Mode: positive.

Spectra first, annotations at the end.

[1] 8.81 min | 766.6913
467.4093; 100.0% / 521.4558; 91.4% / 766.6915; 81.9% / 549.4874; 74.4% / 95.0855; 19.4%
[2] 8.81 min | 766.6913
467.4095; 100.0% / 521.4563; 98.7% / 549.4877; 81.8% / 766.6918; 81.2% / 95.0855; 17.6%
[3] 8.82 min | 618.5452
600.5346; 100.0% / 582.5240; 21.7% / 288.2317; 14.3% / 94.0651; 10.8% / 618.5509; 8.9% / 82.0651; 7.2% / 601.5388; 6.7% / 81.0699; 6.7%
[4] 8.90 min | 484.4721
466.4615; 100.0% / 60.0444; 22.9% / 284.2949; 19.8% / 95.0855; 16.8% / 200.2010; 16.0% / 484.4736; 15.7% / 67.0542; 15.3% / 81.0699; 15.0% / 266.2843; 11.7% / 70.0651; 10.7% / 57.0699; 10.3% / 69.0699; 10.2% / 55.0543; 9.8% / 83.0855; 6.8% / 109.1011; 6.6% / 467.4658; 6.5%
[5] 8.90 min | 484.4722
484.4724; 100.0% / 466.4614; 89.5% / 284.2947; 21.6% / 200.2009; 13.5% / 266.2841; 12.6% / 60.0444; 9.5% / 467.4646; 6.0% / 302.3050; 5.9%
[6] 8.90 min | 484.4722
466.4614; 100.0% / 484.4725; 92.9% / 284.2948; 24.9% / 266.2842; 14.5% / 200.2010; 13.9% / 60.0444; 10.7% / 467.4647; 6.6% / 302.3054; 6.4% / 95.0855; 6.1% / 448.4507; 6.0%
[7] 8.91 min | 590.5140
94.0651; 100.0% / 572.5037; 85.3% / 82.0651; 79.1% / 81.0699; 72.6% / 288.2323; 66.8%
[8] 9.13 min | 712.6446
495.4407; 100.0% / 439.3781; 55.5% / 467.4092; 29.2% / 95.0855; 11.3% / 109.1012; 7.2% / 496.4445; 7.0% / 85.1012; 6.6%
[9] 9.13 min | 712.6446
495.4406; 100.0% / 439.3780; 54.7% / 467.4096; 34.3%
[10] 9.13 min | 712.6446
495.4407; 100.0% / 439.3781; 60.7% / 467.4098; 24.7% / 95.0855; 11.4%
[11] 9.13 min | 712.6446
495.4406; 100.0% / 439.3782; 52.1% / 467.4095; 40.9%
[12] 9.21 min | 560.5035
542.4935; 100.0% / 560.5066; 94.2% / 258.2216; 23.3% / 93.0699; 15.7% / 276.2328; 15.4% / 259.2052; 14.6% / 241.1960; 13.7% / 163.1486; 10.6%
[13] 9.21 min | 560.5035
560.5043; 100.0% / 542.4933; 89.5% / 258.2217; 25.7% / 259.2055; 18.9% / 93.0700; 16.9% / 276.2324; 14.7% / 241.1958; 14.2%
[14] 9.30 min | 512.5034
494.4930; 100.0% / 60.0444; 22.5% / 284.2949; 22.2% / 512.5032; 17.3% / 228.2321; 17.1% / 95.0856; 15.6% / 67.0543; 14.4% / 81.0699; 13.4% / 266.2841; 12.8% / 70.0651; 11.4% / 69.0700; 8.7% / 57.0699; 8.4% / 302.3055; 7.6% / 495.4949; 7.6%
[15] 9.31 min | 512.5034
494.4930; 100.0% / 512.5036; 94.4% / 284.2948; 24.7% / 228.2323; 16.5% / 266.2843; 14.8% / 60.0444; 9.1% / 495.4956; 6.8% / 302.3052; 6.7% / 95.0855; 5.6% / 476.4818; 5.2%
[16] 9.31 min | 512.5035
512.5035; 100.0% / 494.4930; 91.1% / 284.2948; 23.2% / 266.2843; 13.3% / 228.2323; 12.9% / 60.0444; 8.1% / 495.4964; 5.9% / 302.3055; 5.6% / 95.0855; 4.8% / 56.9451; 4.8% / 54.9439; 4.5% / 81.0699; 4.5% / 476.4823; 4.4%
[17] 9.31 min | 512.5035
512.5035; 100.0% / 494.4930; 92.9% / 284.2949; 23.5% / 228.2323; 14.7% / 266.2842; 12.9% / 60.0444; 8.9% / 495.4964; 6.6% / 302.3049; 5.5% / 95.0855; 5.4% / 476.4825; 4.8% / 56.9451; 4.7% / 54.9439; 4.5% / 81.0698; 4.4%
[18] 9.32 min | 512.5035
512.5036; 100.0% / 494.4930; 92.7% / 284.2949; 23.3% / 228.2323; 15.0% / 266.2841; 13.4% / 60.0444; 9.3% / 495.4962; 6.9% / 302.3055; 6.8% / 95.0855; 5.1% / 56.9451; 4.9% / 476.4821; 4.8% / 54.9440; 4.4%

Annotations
1 (766.6913): Likely formula C47H88O6 ([M+NH4]+, ion C47H92NO6+). Likely class: Glycerolipids.
Fragment ions: 95.0855 C7H11+ | 467.4093 C29H55O4+ | 521.4558 C33H61O4+ | 549.4874 C35H65O4+ | 766.6915 precursor
2 (766.6913): Tentative composition C47H92NO6+.
Fragment ions: 95.0855 C7H11+ | 467.4095 C29H55O4+ | 521.4563 C33H61O4+ | 549.4877 C35H65O4+ | 766.6918 precursor
3 (618.5452): Ion formula C39H72NO4+; adduct and structure open. Confidence 0.99.
Fragment ions: 81.0699 C6H9+ | 82.0651 C5H8N+ | 94.0651 C6H8N+ | 288.2317 C19H30NO+ | 582.5240 C39H68NO2+ (loss of 2 H2O) | 600.5346 C39H70NO3+ (loss of H2O) | 618.5509 precursor
4 (484.4721): Ion formula C30H62NO3+; adduct and structure open. Likely class: Sphingolipids. Confidence 1.00.
Fragment ions: 55.0543 C4H7+ | 57.0699 C4H9+ | 60.0444 C2H6NO+ | 67.0542 C5H7+ | 69.0699 C5H9+ | 70.0651 C4H8N+ | 81.0699 C6H9+ | 83.0855 C6H11+ | 95.0855 C7H11+ | 109.1011 C8H13+ | 200.2010 C12H26NO+ | 266.2843 C18H36N+ | 284.2949 C18H38NO+ | 466.4615 C30H60NO2+ (loss of H2O) | 484.4736 precursor
5 (484.4722): [M+H]+ of C30H61NO3. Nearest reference: Cer 30:0;O2; the fit is partial. Belongs to ceramide.
Fragment ions: 60.0444 C2H6NO+ | 200.2009 C12H26NO+ | 266.2841 C18H36N+ | 284.2947 C18H38NO+ | 302.3050 C18H40NO2+ | 466.4614 C30H60NO2+ (loss of H2O) | 484.4724 precursor
6 (484.4722): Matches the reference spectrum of Cer 30:0;O2: C30H61NO3, ion [M+H]+. Compound class: ceramide.
Fragment ions: 60.0444 C2H6NO+ | 95.0855 C7H11+ | 200.2010 C12H26NO+ | 266.2842 C18H36N+ | 284.2948 C18H38NO+ | 302.3054 C18H40NO2+ | 448.4507 C30H58NO+ (loss of 2 H2O) | 466.4614 C30H60NO2+ (loss of H2O) | 484.4725 precursor
7 (590.5140): Ion formula C37H68NO4+; adduct and structure open.
Fragment ions: 81.0699 C6H9+ | 82.0651 C5H8N+ | 94.0651 C6H8N+ | 288.2323 C19H30NO+ | 572.5037 C37H66NO3+ (loss of H2O)
8 (712.6446): [M+NH4]+ of TG 40:0, C43H82O6 (rule-based lipid annotation).
Fragment ions: 85.1012 C6H13+ | 95.0855 C7H11+ | 109.1012 C8H13+ | 439.3781 C27H51O4+ | 467.4092 C29H55O4+ | 495.4407 C31H59O4+
9 (712.6446): Tentative composition C43H86NO6+.
Fragment ions: 439.3780 C27H51O4+ | 467.4096 C29H55O4+ | 495.4406 C31H59O4+
10 (712.6446): Tentative composition C43H86NO6+.
Fragment ions: 95.0855 C7H11+ | 439.3781 C27H51O4+ | 467.4098 C29H55O4+ | 495.4407 C31H59O4+
11 (712.6446): Tentative composition C43H86NO6+.
Fragment ions: 439.3782 C27H51O4+ | 467.4095 C29H55O4+ | 495.4406 C31H59O4+
12 (560.5035): Ion formula C36H66NO3+; adduct and structure open.
Fragment ions: 93.0699 C7H9+ | 163.1486 C12H19+ | 241.1960 C18H25+ | 258.2216 C18H28N+ | 259.2052 C18H27O+ | 276.2328 C18H30NO+ | 542.4935 C36H64NO2+ (loss of H2O) | 560.5066 precursor
13 (560.5035): Ion formula C36H66NO3+; adduct and structure open. Confidence 0.97.
Fragment ions: 93.0700 C7H9+ | 241.1958 C18H25+ | 258.2217 C18H28N+ | 259.2055 C18H27O+ | 276.2324 C18H30NO+ | 542.4933 C36H64NO2+ (loss of H2O) | 560.5043 precursor
14 (512.5034): C32H65NO3, [M+H]+: Cer 32:0;O2 or an isomer (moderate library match). (ceramide).
Fragment ions: 95.0856 C7H11+ | 228.2321 C14H30NO+ | 266.2841 C18H36N+ | 284.2949 C18H38NO+ | 302.3055 C18H40NO2+ | 494.4930 C32H64NO2+ (loss of H2O) | 512.5032 precursor
15 (512.5034): C32H65NO3, seen as [M+H]+: Cer 32:0;O2. Compound class: ceramide.
Fragment ions: 95.0855 C7H11+ | 228.2323 C14H30NO+ | 266.2843 C18H36N+ | 284.2948 C18H38NO+ | 302.3052 C18H40NO2+ | 476.4818 C32H62NO+ (loss of 2 H2O) | 494.4930 C32H64NO2+ (loss of H2O) | 512.5036 precursor
16 (512.5035): Cer 32:0;O2, C32H65NO3, [M+H]+ (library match). Belongs to ceramide.
Fragment ions: 95.0855 C7H11+ | 228.2323 C14H30NO+ | 266.2843 C18H36N+ | 284.2948 C18H38NO+ | 302.3055 C18H40NO2+ | 476.4823 C32H62NO+ (loss of 2 H2O) | 494.4930 C32H64NO2+ (loss of H2O) | 512.5035 precursor
17 (512.5035): Cer 32:0;O2, C32H65NO3, [M+H]+ (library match). Compound class: ceramide.
Fragment ions: 95.0855 C7H11+ | 228.2323 C14H30NO+ | 266.2842 C18H36N+ | 284.2949 C18H38NO+ | 302.3049 C18H40NO2+ | 476.4825 C32H62NO+ (loss of 2 H2O) | 494.4930 C32H64NO2+ (loss of H2O) | 512.5035 precursor
18 (512.5035): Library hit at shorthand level: Cer 32:0;O2 | C32H65NO3 | [M+H]+. Compound class: ceramide.
Fragment ions: 95.0855 C7H11+ | 228.2323 C14H30NO+ | 266.2841 C18H36N+ | 284.2949 C18H38NO+ | 302.3055 C18H40NO2+ | 476.4821 C32H62NO+ (loss of 2 H2O) | 494.4930 C32H64NO2+ (loss of H2O) | 512.5036 precursor
